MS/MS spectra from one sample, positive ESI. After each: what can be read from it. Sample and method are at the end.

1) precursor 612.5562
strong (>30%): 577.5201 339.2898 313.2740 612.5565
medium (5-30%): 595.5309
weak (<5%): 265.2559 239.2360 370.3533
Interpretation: diacylglycerol; DG 16:0_18:1; C37H70O5; [M+NH4]+. Observed at 8.0 min.
Assigned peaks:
- m/z 313.2740 C19H37O3+
- m/z 339.2898 C21H39O3+
- m/z 577.5201 C37H69O4+ (loss of H2O + NH3)
- m/z 595.5309 C37H71O5+ (loss of NH3)
- m/z 612.5565 C37H74NO5+ (precursor)

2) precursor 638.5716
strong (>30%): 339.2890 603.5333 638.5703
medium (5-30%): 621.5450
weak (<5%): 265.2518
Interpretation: Ion C39H76NO5+, likely [M+NH4]+ of C39H72O5; structure open. Class: Glycerolipids. Estimated probability 1.00. Observed at 8.1 min.
Assigned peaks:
- m/z 339.2890 C21H39O3+
- m/z 603.5333 C39H71O4+ (loss of H2O + NH3)
- m/z 621.5450 C39H73O5+ (loss of NH3)
- m/z 638.5703 C39H76NO5+ (precursor)

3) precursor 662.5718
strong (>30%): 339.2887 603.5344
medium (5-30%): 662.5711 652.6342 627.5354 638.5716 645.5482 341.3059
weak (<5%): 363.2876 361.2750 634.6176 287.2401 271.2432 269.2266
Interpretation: Fragments are those of a diacylglycerol. Mass fits DG 38:4, C41H72O5, as [M+NH4]+. Observed at 8.1 min.
Assigned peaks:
- m/z 339.2887 C21H39O3+
- m/z 341.3059 C21H41O3+
- m/z 361.2750 C23H37O3+
- m/z 363.2876 C23H39O3+
- m/z 603.5344 C39H71O4+ (loss of C2H5NO)
- m/z 627.5354 C41H71O4+ (loss of H2O + NH3)
- m/z 645.5482 C41H73O5+ (loss of NH3)
- m/z 662.5711 C41H76NO5+ (precursor)

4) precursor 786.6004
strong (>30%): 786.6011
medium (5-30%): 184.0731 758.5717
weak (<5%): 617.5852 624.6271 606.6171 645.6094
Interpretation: phosphatidylcholine; PC 36:2; C44H84NO8P; [M+H]+. Observed at 8.1 min.
Assigned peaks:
- m/z 184.0731 C5H15NO4P+
- m/z 617.5852 C41H77O3+ (loss of C3H8NO5P)
- m/z 624.6271 C40H82NO3+ (loss of C4H3O5P)
- m/z 758.5717 C42H81NO8P+ (loss of C2H4)
- m/z 786.6011 C44H85NO8P+ (precursor)

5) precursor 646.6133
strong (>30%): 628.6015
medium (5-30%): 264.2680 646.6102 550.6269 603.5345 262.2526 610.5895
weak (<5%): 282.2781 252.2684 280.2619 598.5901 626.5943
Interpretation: Composition C42H80NO3+; not identified further. Class: Sphingolipids. Estimated probability 0.99. Observed at 8.2 min.
Assigned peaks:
- m/z 262.2526 C18H32N+
- m/z 264.2680 C18H34N+
- m/z 610.5895 C42H76NO+ (loss of 2 H2O)
- m/z 628.6015 C42H78NO2+ (loss of H2O)
- m/z 646.6102 C42H80NO3+ (precursor)

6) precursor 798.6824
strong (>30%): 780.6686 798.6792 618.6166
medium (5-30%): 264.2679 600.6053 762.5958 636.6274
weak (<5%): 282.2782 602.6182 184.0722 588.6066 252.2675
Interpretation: Composition C47H92NO8+; not identified further. Estimated probability 1.00. Observed at 8.2 min.
Assigned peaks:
- m/z 264.2679 C18H34N+
- m/z 600.6053 C41H78NO+ (loss of C6H14O7)
- m/z 618.6166 C41H80NO2+ (loss of C6H12O6)
- m/z 636.6274 C41H82NO3+ (loss of C6H10O5)
- m/z 780.6686 C47H90NO7+ (loss of H2O)
- m/z 798.6792 C47H92NO8+ (precursor)

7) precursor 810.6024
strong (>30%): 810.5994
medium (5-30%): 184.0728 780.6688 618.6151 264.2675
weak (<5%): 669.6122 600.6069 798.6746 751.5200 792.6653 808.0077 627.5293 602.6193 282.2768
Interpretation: Ion C46H85NO8P+, likely [M+H]+ of C46H84NO8P; structure open. Class: Glycerophospholipids. Estimated probability 0.94. Observed at 8.2 min.
Assigned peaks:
- m/z 184.0728 C5H15NO4P+
- m/z 264.2675 C18H34N+
- m/z 600.6069 C41H78NO+
- m/z 602.6193 C41H80NO+
- m/z 618.6151 C41H80NO2+ (loss of C5H5O6P)
- m/z 810.5994 C46H85NO8P+ (precursor)

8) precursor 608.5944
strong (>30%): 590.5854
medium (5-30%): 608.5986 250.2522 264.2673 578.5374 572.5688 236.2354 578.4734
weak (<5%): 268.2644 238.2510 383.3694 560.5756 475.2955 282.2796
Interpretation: Ion C39H78NO3+, likely [M+H]+ of C39H77NO3; structure open. Class: Sphingolipids. Estimated probability 0.98. Observed at 8.3 min.
Assigned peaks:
- m/z 250.2522 C17H32N+
- m/z 264.2673 C18H34N+
- m/z 268.2644 C17H34NO+
- m/z 590.5854 C39H76NO2+ (loss of H2O)
- m/z 608.5986 C39H78NO3+ (precursor)

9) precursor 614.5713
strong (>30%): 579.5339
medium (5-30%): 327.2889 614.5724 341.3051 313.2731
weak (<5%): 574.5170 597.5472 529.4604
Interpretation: Tentative composition C37H76NO5+. Observed at 8.5 min.
Assigned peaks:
- m/z 313.2731 C19H37O3+
- m/z 327.2889 C20H39O3+
- m/z 341.3051 C21H41O3+
- m/z 579.5339 C37H71O4+ (loss of H2O + NH3)
- m/z 614.5724 C37H76NO5+ (precursor)

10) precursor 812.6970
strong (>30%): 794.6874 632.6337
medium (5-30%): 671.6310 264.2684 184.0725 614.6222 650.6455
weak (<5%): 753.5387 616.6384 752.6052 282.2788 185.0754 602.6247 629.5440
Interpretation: Ion C48H94NO8+, likely [M+H]+ of C48H93NO8; structure open. Class: Sphingolipids. Estimated probability 1.00. Observed at 8.5 min.
Assigned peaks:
- m/z 184.0725 C9H12O4+•
- m/z 264.2684 C18H34N+
- m/z 614.6222 C42H80NO+ (loss of C6H14O7)
- m/z 632.6337 C42H82NO2+ (loss of C6H12O6)
- m/z 650.6455 C42H84NO3+ (loss of C6H10O5)
- m/z 671.6310 C45H83O3+ (loss of C3H11NO5)
- m/z 794.6874 C48H92NO7+ (loss of H2O)

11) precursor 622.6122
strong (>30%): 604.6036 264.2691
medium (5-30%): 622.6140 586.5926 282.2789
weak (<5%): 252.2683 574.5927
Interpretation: Head-group and chain ions give ceramide: Cer 18:1;O2/22:0, C40H79NO3, [M+H]+. Observed at 8.5 min.
Assigned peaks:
- m/z 264.2691 C18H34N+
- m/z 282.2789 C18H36NO+
- m/z 586.5926 C40H76NO+ (loss of 2 H2O)
- m/z 604.6036 C40H78NO2+ (loss of H2O)
- m/z 622.6140 C40H80NO3+ (precursor)

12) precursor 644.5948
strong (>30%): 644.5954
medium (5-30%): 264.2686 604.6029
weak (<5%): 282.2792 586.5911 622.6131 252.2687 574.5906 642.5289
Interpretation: Ion C40H79NNaO3+, likely [M+Na]+ of C40H79NO3; structure open. Class: Sphingolipids. Estimated probability 0.97. Observed at 8.5 min.
Assigned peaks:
- m/z 252.2687 C17H34N+
- m/z 264.2686 C18H34N+
- m/z 282.2792 C18H36NO+
- m/z 644.5954 C40H79NNaO3+ (precursor)

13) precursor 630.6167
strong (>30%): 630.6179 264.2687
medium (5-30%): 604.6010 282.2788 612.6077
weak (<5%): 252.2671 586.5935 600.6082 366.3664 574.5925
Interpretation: Composition C42H80NO2+; not identified further. Class: Sphingolipids. Estimated probability 1.00. Observed at 8.5 min.
Assigned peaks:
- m/z 252.2671 C17H34N+
- m/z 264.2687 C18H34N+
- m/z 282.2788 C18H36NO+
- m/z 604.6010 C40H78NO2+ (loss of C2H2)
- m/z 612.6077 C42H78NO+ (loss of H2O)
- m/z 630.6179 C42H80NO2+ (precursor)

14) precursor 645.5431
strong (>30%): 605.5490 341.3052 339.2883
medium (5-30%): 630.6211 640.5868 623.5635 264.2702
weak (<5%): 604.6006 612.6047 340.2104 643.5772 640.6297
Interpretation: Ion C39H74NaO5+, likely [M+Na]+ of C39H74O5; structure open. Class: Glycerolipids. Estimated probability 0.99. Observed at 8.5 min.
Assigned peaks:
- m/z 341.3052 C21H41O3+

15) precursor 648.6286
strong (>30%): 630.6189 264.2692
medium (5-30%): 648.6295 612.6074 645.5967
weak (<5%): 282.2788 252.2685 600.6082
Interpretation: Level 3: Cer 18:1;O2/24:1 | C42H81NO3 | [M+H]+. Observed at 8.6 min.
Assigned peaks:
- m/z 264.2692 C18H34N+
- m/z 282.2788 C18H36NO+
- m/z 612.6074 C42H78NO+ (loss of 2 H2O)
- m/z 630.6189 C42H80NO2+ (loss of H2O)
- m/z 648.6295 C42H82NO3+ (precursor)

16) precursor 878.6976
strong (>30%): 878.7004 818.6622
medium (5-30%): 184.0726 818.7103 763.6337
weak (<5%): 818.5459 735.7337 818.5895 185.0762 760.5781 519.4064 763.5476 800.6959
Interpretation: ether phosphatidylcholine; PC O-44:5; C52H96NO7P; [M+H]+. Observed at 8.6 min.
Assigned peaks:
- m/z 184.0726 C5H15NO4P+
- m/z 763.6337 C47H88O5P+ (loss of C5H9NO2)
- m/z 878.7004 C52H97NO7P+ (precursor)

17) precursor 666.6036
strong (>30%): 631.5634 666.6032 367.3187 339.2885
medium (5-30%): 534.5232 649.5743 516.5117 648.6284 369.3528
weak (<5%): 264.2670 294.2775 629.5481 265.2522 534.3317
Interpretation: Composition C41H80NO5+; not identified further. Class: Glycerolipids. Estimated probability 1.00. Observed at 8.6 min.
Assigned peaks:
- m/z 339.2885 C21H39O3+
- m/z 367.3187 C23H43O3+
- m/z 516.5117 C35H66NO+ (loss of C6H14O4)
- m/z 534.5232 C35H68NO2+ (loss of C6H12O3)
- m/z 631.5634 C41H75O4+ (loss of H2O + NH3)
- m/z 649.5743 C41H77O5+ (loss of NH3)
- m/z 666.6032 C41H80NO5+ (precursor)

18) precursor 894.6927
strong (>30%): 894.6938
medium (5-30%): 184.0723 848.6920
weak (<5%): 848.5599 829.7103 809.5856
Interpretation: PC 44:4, C52H96NO8P, [M+H]+; phosphatidylcholine by its class-specific fragments. Observed at 8.7 min.
Assigned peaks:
- m/z 184.0723 C5H15NO4P+
- m/z 848.6920 C51H95NO6P+ (loss of CH2O2)
- m/z 894.6938 C52H97NO8P+ (precursor)

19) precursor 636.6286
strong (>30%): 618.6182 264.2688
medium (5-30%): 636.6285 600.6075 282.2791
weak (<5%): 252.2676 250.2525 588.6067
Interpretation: Head-group and chain ions give ceramide: Cer 18:1;O2/23:0, C41H81NO3, [M+H]+. Observed at 8.8 min.
Assigned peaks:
- m/z 264.2688 C18H34N+
- m/z 282.2791 C18H36NO+
- m/z 600.6075 C41H78NO+ (loss of 2 H2O)
- m/z 618.6182 C41H80NO2+ (loss of H2O)
- m/z 636.6285 C41H82NO3+ (precursor)

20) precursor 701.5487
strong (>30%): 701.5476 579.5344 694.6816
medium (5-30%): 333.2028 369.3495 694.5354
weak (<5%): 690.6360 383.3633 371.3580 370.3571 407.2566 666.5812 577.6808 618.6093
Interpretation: Ion C45H74NaO4+, likely [M+Na]+ of C45H74O4; structure open. This ion alone may not settle the call. Estimated probability 0.90. Observed at 8.8 min.
Assigned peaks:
- m/z 333.2028 C18H30NaO4+
- m/z 701.5476 C45H74NaO4+ (precursor)

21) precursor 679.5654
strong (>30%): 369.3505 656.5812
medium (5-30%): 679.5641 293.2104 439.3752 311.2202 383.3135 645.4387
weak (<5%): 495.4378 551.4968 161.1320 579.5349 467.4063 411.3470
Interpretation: Composition C45H75O4+; not identified further. Class: Steroids and steroid derivatives. Estimated probability 0.98. Observed at 8.8 min.
Assigned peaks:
- m/z 293.2104 C18H29O3+
- m/z 311.2202 C18H31O4+
- m/z 369.3505 C27H45+
- m/z 383.3135 C23H43O4+
- m/z 439.3752 C27H51O4+
- m/z 495.4378 C31H59O4+ (loss of C14H16)
- m/z 679.5641 C45H75O4+ (precursor)

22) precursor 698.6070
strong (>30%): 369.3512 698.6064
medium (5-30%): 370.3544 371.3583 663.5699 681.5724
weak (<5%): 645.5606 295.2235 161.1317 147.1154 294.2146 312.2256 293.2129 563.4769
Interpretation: Ion C45H80NO4+, likely [M+NH4]+ of C45H76O4; structure open. Class: Steroids and steroid derivatives. Estimated probability 0.93. Observed at 8.8 min.
Assigned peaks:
- m/z 369.3512 C27H45+
- m/z 663.5699 C45H75O3+ (loss of H2O + NH3)
- m/z 698.6064 C45H80NO4+ (precursor)

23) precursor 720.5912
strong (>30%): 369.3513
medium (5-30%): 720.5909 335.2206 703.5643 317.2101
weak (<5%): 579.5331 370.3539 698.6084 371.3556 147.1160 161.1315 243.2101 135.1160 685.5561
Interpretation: Composition C45H79NNaO4+; not identified further. This ion alone may not settle the call. Estimated probability 0.91. Observed at 8.8 min.
Assigned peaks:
- m/z 703.5643 C45H76NaO4+ (loss of NH3)
- m/z 720.5909 C45H79NNaO4+ (precursor)

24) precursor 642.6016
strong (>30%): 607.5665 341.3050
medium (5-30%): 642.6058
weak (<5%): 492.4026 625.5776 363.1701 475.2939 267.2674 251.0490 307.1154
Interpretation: Lipid: DG 18:0_18:0 (C39H76O5, [M+NH4]+). Observed at 8.9 min.
Assigned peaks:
- m/z 341.3050 C21H41O3+
- m/z 607.5665 C39H75O4+ (loss of H2O + NH3)
- m/z 642.6058 C39H80NO5+ (precursor)

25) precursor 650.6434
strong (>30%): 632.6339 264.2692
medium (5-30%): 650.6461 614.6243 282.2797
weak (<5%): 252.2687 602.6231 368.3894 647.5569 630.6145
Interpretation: Lipid: Cer 18:1;O2/24:0 (C42H83NO3, [M+H]+). Observed at 8.9 min.
Assigned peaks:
- m/z 252.2687 C17H34N+
- m/z 264.2692 C18H34N+
- m/z 282.2797 C18H36NO+
- m/z 614.6243 C42H80NO+ (loss of 2 H2O)
- m/z 632.6339 C42H82NO2+ (loss of H2O)
- m/z 650.6461 C42H84NO3+ (precursor)

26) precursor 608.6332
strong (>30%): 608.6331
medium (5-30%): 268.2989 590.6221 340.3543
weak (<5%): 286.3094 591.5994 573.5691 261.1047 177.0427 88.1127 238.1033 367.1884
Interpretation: Ion C40H82NO2+, likely [M+H]+ of C40H81NO2; structure open. Estimated probability 1.00. Observed at 9.0 min.
Assigned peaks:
- m/z 268.2989 C18H38N+
- m/z 286.3094 C18H40NO+
- m/z 590.6221 C40H80NO+ (loss of H2O)
- m/z 608.6331 C40H82NO2+ (precursor)
Candidates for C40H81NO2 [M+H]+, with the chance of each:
- N-[(2S,3R)-3-hydroxyoctadecan-2-yl]docosanamide, CCCCCCCCCCCCCCCCCCCCCC(=O)NC(C)C(O)CCCCCCCCCCCCCCC 30%
- CCCCCCCCCCCCCCCCCCCCCC(=O)NC(CO)CCCCCCCCCCCCCCCC (in silico) 5%
- other 65%

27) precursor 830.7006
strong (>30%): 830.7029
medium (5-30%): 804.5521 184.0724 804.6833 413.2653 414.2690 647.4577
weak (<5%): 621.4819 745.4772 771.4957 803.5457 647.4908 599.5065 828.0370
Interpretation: Lipid: PC O-40:1 (C48H96NO7P, [M+H]+). Observed at 9.1 min.
Assigned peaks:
- m/z 184.0724 C5H15NO4P+
- m/z 413.2653 C19H42O7P+
- m/z 621.4819 C34H70O7P+
- m/z 804.6833 C46H95NO7P+ (loss of C2H2)
- m/z 830.7029 C48H97NO7P+ (precursor)

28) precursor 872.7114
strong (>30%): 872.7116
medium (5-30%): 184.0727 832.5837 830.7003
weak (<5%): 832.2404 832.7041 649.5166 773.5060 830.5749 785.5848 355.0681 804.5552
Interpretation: Level 3: PC 42:1 | C50H98NO8P | [M+H]+. Observed at 9.1 min.
Assigned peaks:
- m/z 184.0727 C5H15NO4P+
- m/z 649.5166 C36H74O7P+
- m/z 830.7003 C48H97NO7P+ (loss of C2H2O)
- m/z 872.7116 C50H99NO8P+ (precursor)

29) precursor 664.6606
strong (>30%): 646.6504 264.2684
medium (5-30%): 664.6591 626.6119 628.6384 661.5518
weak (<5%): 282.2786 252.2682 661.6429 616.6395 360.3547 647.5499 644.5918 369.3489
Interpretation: Head-group and chain ions give ceramide: Cer 18:1;O2/25:0, C43H85NO3, [M+H]+. Observed at 9.1 min.
Assigned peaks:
- m/z 264.2684 C18H34N+
- m/z 282.2786 C18H36NO+
- m/z 628.6384 C43H82NO+ (loss of 2 H2O)
- m/z 646.6504 C43H84NO2+ (loss of H2O)
- m/z 664.6591 C43H86NO3+ (precursor)

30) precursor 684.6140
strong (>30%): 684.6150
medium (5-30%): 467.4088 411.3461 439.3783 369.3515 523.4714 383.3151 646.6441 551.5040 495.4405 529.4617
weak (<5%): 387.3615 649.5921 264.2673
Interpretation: triacylglycerol; TG 38:0; C41H78O6; [M+NH4]+. Observed at 9.2 min.
Assigned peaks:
- m/z 264.2673 C18H34N+
- m/z 369.3515 C27H45+
- m/z 383.3151 C23H43O4+
- m/z 411.3461 C25H47O4+
- m/z 439.3783 C27H51O4+
- m/z 467.4088 C29H55O4+
- m/z 495.4405 C31H59O4+ (loss of C10H23NO2)
- m/z 523.4714 C33H63O4+ (loss of C8H19NO2)
- m/z 551.5040 C35H67O4+ (loss of C6H15NO2)
- m/z 684.6150 C41H82NO6+ (precursor)

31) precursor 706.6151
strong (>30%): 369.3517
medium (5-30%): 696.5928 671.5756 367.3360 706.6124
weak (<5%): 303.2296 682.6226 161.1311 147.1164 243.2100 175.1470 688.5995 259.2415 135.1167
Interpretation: [M+NH4]+ of CE 20:4;O, C47H76O3. Estimated probability 0.92. Observed at 9.3 min.
Assigned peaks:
- m/z 367.3360 C27H43+
- m/z 369.3517 C27H45+
- m/z 671.5756 C47H75O2+ (loss of H2O + NH3)
- m/z 706.6124 C47H80NO3+ (precursor)

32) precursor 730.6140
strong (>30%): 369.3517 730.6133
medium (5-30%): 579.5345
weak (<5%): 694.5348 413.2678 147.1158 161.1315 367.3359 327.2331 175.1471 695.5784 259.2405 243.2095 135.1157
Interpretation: Composition C49H80NO3+; not identified further. Class: Steroids and steroid derivatives. Estimated probability 0.94. Observed at 9.7 min.
Assigned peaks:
- m/z 369.3517 C27H45+
- m/z 579.5345 C40H69NO+•
- m/z 730.6133 C49H80NO3+ (precursor)

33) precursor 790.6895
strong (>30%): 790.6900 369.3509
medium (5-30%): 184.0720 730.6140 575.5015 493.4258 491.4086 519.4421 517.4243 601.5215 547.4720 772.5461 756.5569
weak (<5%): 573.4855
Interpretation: triacylglycerol; TG 46:3; C49H88O6; [M+NH4]+. Observed at 9.7 min.
Assigned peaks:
- m/z 369.3509 C27H45+
- m/z 491.4086 C31H55O4+
- m/z 493.4258 C31H57O4+
- m/z 517.4243 C33H57O4+
- m/z 519.4421 C33H59O4+
- m/z 547.4720 C35H63O4+
- m/z 573.4855 C37H65O4+
- m/z 575.5015 C37H67O4+
- m/z 601.5215 C39H69O4+ (loss of C10H23NO2)
- m/z 730.6140 C46H82O6+•
- m/z 790.6900 C49H92NO6+ (precursor)

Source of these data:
Organism or sample type: Mus musculus
Time: 10 months
Treatment: maternal control diet, no BPA
Material: plasma
Title: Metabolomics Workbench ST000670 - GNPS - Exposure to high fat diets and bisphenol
